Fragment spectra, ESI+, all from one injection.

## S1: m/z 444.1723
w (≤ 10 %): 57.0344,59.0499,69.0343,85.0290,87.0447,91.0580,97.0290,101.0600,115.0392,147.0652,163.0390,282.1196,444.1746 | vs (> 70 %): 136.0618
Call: Fragment formulas: 136.0618 C5H6N5+, 85.0290 C4H5O2+. C17H26N5O9+; most likely C17H25N5O9 as [M+H]+. No structure assigned. Class: Purine nucleosides. Confidence 0.95. Collision energy 27.5.
Chance of each structure for C17H25N5O9 [M+H]+: COC1C(OC2OC(CO)C(O)C(O)C2O)C(CO)OC1n1cnc2c(N)ncnc21 (in silico), p=0.05 | COC1C(CO)OC(n2cnc3c(N)ncnc32)C1OC1OC(CO)C(O)C(O)C1O (in silico), p=0.05 | something else, p=0.90

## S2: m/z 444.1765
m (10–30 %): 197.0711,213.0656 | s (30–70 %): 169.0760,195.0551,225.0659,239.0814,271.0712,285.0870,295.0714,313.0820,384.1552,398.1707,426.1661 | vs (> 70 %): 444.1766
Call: Main product ions: 426.1661 C22H24N3O6+, 384.1552 C20H22N3O5+, 295.0714 C16H11N2O4+, 225.0659 C13H9N2O2+. C22H26N3O7+; most likely C22H25N3O7 as [M+H]+. No structure assigned. Confidence 0.99. Collision energy 27.5.

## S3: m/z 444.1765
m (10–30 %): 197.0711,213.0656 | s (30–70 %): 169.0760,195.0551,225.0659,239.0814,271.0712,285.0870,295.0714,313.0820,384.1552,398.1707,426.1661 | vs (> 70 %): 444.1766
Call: C22H26N3O7+; most likely C22H25N3O7 as [M+H]+. No structure assigned. Confidence 0.99. Collision energy 27.5.

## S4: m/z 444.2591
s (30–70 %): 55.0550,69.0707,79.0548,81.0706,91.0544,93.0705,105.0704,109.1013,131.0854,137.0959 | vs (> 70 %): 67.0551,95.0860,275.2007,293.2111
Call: C22H38NO8+; most likely C22H34O8 as [M+NH4]+. No structure assigned. Confidence 0.92. Collision energy 27.5.

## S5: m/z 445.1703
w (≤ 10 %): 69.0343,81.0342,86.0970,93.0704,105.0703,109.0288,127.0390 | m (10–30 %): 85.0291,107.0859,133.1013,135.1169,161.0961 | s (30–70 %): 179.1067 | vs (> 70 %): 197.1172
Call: C20H29O11+; most likely C20H28O11 as [M+H]+. No structure assigned. Confidence 0.99. Collision energy 27.5.
Chance of each structure for C20H28O11 [M+H]+: CC1(C)CC(OC2OC(COC(=O)CC(=O)O)C(O)C(O)C2O)CC2(C)OC(=O)C=C12 (in silico), p=0.11 | something else, p=0.89

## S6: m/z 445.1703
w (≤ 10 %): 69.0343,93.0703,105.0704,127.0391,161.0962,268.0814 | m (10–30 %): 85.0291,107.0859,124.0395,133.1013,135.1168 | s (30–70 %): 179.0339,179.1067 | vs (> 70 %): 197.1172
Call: C20H29O11+; most likely C20H28O11 as [M+H]+. No structure assigned. Confidence 0.96. Collision energy 27.5.
Chance of each structure for C20H28O11 [M+H]+: CC1(C)CC(OC2OC(COC(=O)CC(=O)O)C(O)C(O)C2O)CC2(C)OC(=O)C=C12 (in silico), p=0.11 | something else, p=0.89

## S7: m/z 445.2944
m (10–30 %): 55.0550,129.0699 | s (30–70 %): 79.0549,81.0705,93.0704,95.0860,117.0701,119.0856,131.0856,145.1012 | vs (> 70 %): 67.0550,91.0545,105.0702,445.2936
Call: Ion formula C27H41O5+; adduct and structure open. Confidence 0.99. Collision energy 27.5.

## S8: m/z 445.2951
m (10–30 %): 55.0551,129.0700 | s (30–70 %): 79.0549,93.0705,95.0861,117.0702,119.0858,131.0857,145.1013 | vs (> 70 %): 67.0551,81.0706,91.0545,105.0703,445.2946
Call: Ion formula C27H41O5+; adduct and structure open. Confidence 0.99. Collision energy 27.5.

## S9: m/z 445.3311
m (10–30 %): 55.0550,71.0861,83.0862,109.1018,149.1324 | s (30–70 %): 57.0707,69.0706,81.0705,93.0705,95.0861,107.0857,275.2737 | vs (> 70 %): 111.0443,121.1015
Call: Ion formula C28H45O4+; adduct and structure open. Confidence 0.99. Collision energy 27.5.

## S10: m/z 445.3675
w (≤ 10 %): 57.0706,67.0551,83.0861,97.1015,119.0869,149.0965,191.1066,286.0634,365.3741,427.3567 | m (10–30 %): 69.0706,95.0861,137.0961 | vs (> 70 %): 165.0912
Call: Fragment formulas: 165.0912 C10H13O2+, 149.0965 C10H13O+, 137.0961 C9H13O+, 95.0861 C7H11+, 83.0861 C6H11+, 69.0706 C5H9+. Ion formula C29H49O3+; adduct and structure open. Class: Prenol lipids. Confidence 1.00. Collision energy 27.5.

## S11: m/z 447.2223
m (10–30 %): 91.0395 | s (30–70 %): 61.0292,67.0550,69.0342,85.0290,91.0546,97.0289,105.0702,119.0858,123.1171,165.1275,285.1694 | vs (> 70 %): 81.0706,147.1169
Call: Main product ions: 165.1275 C11H17O+, 147.1169 C11H15+, 81.0706 C6H9+. Ion formula C21H35O10+; adduct and structure open. Confidence 0.99. Collision energy 27.5.

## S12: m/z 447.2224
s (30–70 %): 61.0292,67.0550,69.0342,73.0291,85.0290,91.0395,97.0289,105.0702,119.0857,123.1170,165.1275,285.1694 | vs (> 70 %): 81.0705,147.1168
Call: Ion formula C21H35O10+; adduct and structure open. Confidence 0.99. Collision energy 27.5.

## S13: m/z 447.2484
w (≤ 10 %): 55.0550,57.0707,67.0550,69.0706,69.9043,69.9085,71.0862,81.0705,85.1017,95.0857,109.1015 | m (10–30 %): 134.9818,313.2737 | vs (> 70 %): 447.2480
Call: Peaks explained: 313.2737 C19H37O3+, 134.9818 CH5NaO4P+, 81.0705 C6H9+, 71.0862 C5H11+, 67.0550 C5H7+, 57.0707 C4H9+. C20H41NaO7P+; most likely C20H41O7P as [M+Na]+. No structure assigned. Class: Glycerophospholipids. Confidence 0.91. Collision energy 27.5.
Chance of each structure for C20H41O7P [M+Na]+: CCCCCCCCCCCCCCCC(=O)OCC(O)COP(=O)(O)OC, p=0.51 | CCCCCCCCCCCCCCCC(=O)OC(CO)COP(=O)(O)OC (in silico), p=0.05 | something else, p=0.44

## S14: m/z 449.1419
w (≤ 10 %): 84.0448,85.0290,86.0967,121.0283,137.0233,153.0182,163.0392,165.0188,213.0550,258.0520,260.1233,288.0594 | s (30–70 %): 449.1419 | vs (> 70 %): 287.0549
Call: Unassigned. Collision energy 27.5.

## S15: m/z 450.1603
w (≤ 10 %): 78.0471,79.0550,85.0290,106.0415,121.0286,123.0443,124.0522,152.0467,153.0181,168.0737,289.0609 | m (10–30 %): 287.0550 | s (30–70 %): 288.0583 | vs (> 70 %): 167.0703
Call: Main product ions: 287.0550 C15H11O6+, 167.0703 C9H11O3+, 123.0443 C7H7O2+. C18H28NO12+; most likely C18H24O12 as [M+NH4]+. No structure assigned. Confidence 0.93. Collision energy 27.5.

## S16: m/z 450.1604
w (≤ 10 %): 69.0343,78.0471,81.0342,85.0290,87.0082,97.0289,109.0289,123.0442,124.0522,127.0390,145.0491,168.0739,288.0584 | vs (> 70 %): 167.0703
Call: Main product ions: 167.0703 C9H11O3+, 85.0290 C4H5O2+. C18H28NO12+; most likely C18H24O12 as [M+NH4]+. No structure assigned. Confidence 0.98. Collision energy 27.5.

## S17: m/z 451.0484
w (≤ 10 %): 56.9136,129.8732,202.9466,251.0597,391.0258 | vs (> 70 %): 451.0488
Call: No annotation. Collision energy 27.5.

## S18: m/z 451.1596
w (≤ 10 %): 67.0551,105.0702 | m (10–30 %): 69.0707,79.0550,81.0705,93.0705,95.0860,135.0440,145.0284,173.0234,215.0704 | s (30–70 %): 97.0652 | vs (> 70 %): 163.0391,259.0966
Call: Ion formula C22H27O10+; adduct and structure open. Confidence 0.98. Collision energy 27.5.

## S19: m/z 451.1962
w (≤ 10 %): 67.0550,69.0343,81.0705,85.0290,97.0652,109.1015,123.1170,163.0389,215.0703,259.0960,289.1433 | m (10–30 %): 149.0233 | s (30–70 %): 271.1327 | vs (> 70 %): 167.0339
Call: Assigned ions: 271.1327 C17H19O3+, 167.0339 C8H7O4+, 149.0233 C8H5O3+. Ion formula C23H31O9+; adduct and structure open. Confidence 0.95. Collision energy 27.5.

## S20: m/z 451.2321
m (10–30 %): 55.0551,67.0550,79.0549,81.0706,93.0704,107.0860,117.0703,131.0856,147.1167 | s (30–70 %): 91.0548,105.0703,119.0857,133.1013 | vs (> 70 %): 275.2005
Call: Peaks explained: 275.2005 C18H27O2+, 119.0857 C9H11+, 105.0703 C8H9+, 91.0548 C7H7+. Ion formula C24H35O8+; adduct and structure open. Confidence 0.97. Collision energy 27.5.

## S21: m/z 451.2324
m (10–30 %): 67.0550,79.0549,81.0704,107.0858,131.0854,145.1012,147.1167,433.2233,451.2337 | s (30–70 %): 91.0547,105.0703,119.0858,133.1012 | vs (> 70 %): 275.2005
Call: Ion formula C24H35O8+; adduct and structure open. Confidence 0.97. Collision energy 27.5.

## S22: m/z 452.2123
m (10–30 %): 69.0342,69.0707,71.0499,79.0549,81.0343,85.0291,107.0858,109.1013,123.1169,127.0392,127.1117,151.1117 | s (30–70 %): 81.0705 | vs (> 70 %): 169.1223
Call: Fragments: 169.1223 C10H17O2+, 81.0705 C6H9+. C19H34NO11+; most likely C19H30O11 as [M+NH4]+. No structure assigned. Confidence 0.98. Collision energy 27.5.

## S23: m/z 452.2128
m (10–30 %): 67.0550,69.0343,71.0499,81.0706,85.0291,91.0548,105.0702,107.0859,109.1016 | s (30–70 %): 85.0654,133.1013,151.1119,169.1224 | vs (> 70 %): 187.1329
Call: Assigned ions: 187.1329 C10H19O3+, 169.1224 C10H17O2+, 133.1013 C10H13+, 85.0654 C5H9O+. C19H34NO11+; most likely C19H30O11 as [M+NH4]+. No structure assigned. Confidence 0.95. Collision energy 27.5.

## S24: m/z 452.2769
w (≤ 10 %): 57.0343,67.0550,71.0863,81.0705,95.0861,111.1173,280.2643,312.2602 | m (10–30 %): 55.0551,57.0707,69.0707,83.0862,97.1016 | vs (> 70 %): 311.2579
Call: LPE 16:1, C21H42NO7P, [M+H]+; lysophosphatidylethanolamine by its class-specific fragments. The chain is known only by its carbons and double bonds. Collision energy 27.5.

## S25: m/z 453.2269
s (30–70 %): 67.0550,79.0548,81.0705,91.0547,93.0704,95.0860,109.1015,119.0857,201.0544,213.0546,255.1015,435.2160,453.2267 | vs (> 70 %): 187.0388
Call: Ion formula C27H33O6+; adduct and structure open. Confidence 0.98. Collision energy 27.5.

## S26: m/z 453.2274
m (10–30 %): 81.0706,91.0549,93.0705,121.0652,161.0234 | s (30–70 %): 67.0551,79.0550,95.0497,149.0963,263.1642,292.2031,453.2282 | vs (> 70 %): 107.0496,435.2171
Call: Fragments: 435.2171 C27H31O5+, 263.1642 C16H23O3+, 149.0963 C10H13O+, 107.0496 C7H7O+, 95.0497 C6H7O+, 79.0550 C6H7+. Ion formula C27H33O6+; adduct and structure open. Confidence 0.99. Collision energy 27.5.

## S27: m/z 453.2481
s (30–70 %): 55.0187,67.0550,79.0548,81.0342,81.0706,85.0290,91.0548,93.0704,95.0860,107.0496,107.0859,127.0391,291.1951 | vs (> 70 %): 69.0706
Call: Peaks explained: 85.0290 C4H5O2+, 69.0706 C5H9+. Ion formula C24H37O8+; adduct and structure open. Confidence 1.00. Collision energy 27.5.

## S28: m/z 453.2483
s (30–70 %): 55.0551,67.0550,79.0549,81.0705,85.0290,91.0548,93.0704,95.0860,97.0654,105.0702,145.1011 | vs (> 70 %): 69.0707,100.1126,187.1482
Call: Ion formula C24H37O8+; adduct and structure open. Confidence 1.00. Collision energy 27.5.

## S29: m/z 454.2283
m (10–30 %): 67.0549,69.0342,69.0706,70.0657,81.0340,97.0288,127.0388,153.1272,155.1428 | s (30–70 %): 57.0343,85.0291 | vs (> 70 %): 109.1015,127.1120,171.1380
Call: Ion formula C19H36NO11+; adduct and structure open. Confidence 0.97. Collision energy 27.5.

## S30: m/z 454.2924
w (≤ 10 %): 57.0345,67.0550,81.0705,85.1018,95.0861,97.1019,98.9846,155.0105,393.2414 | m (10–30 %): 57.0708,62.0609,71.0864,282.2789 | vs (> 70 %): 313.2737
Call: lysophosphatidylethanolamine; LPE 16:0; C21H44NO7P; [M+H]+. Collision energy 27.5.

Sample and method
Organism listed for the study: Morus alba
Mass spectrometer: Q Exactive
Study: Reference metabolome of Morus alba, several tissues, redundant spectra removed
